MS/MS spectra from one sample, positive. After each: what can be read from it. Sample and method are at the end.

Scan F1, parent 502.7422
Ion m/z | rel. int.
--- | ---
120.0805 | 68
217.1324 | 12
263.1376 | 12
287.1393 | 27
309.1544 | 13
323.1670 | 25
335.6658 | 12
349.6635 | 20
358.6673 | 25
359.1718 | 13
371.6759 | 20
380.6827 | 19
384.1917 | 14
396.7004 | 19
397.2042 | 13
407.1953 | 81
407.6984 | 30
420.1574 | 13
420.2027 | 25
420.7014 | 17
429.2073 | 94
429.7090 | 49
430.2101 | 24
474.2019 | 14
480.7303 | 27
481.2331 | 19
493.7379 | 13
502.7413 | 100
No annotation. tR 4.7 min.

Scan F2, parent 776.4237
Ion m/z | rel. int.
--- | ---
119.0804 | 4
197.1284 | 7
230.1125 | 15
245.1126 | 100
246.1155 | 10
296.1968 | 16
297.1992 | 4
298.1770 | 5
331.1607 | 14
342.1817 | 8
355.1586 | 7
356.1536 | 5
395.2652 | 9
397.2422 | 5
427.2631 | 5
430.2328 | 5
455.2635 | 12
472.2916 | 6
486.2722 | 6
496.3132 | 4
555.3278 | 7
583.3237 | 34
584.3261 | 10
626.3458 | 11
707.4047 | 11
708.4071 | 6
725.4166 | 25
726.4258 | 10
Unknown. tR 4.6 min.

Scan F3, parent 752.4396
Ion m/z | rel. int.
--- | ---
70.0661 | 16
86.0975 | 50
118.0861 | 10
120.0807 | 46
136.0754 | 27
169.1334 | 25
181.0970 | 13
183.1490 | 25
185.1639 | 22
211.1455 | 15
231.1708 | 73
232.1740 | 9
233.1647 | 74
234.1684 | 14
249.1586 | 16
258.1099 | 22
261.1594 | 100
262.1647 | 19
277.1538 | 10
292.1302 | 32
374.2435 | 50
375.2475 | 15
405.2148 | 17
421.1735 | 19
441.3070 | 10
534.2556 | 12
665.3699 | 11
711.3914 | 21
Level 4: C42H54FN9O3 | [M+H]+. tR 5.2 min.
Assigned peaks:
70.0661 C4H8N+
118.0861 C5H12NO2+
120.0807 C8H10N+
136.0754 C8H10NO+
169.1334 C9H17N2O+
181.0970 C9H13N2O2+
183.1490 C10H19N2O+
211.1455 C8H20FN2O3+
231.1708 C11H23N2O3+
233.1647 C14H21N2O+
261.1594 C15H21N2O2+
292.1302 C15H14N7+
421.1735 C20H21N8O3+
441.3070 C23H37N8O+
534.2556 C34H33FN3O2+
665.3699 C38H46FN8O2+ (loss of C4H9NO)

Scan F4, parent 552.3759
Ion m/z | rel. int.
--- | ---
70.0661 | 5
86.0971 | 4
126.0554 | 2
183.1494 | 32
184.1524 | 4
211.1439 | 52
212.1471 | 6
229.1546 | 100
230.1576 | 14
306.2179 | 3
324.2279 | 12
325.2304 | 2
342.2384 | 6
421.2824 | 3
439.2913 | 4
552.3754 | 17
C28H50N5O6+; most likely C28H49N5O6 as [M+H]+. No structure assigned. Class: Carboxylic acids and derivatives. (p = 0.98). tR 4.5 min.
Ranked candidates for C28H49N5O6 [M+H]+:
33% CC(C)CC(N)C(=O)N1CCCC1C(=O)NC(CC(C)C)C(=O)N1CCCC1C(=O)NC(CC(C)C)C(=O)O
10% CCC(C)C(N)C(=O)N1CCCC1C(=O)NC(C(=O)N1CCCC1C(=O)NC(C(=O)O)C(C)CC)C(C)CC (in silico)
57% something else
Assigned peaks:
70.0661 C4H8N+
183.1494 C10H19N2O+
211.1439 C11H19N2O2+
229.1546 C11H21N2O3+
324.2279 C17H30N3O3+
342.2384 C17H32N3O4+
439.2913 C22H39N4O5+
552.3754 precursor

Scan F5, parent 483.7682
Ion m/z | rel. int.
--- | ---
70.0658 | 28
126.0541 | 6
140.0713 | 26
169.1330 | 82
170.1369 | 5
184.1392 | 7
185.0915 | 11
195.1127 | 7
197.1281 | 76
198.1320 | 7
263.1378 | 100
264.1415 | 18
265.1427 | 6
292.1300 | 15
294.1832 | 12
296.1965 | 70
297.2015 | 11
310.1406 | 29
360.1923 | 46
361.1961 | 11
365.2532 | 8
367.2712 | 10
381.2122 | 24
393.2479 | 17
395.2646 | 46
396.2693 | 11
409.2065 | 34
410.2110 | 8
Unknown. tR 4.7 min.

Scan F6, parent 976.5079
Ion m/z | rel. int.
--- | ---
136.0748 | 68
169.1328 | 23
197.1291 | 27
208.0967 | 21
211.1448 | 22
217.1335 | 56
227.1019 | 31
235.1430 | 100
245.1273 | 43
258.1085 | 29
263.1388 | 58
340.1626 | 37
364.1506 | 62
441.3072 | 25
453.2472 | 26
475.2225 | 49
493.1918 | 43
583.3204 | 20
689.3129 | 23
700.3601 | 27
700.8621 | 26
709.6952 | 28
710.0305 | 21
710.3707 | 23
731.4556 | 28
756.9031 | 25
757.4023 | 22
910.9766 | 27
No annotation. tR 5.2 min.

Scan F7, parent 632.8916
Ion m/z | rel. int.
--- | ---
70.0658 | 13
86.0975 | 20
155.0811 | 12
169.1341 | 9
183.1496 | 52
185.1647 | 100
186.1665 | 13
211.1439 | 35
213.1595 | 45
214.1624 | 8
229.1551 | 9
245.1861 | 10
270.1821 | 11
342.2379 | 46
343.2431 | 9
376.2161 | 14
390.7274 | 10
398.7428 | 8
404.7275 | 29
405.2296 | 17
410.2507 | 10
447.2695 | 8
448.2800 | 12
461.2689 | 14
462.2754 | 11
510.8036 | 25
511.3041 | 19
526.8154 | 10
Not annotated. tR 4.7 min.

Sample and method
Source given for the study: food metagenome
MS platform: maXis
Material: Cheese_cow_hard
Extract: ethanol-water (19:1)
Setting: solid material, frozen
Method: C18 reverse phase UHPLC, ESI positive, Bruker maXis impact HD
Title: GFOP - Food - Beverage - Data set 1
Repository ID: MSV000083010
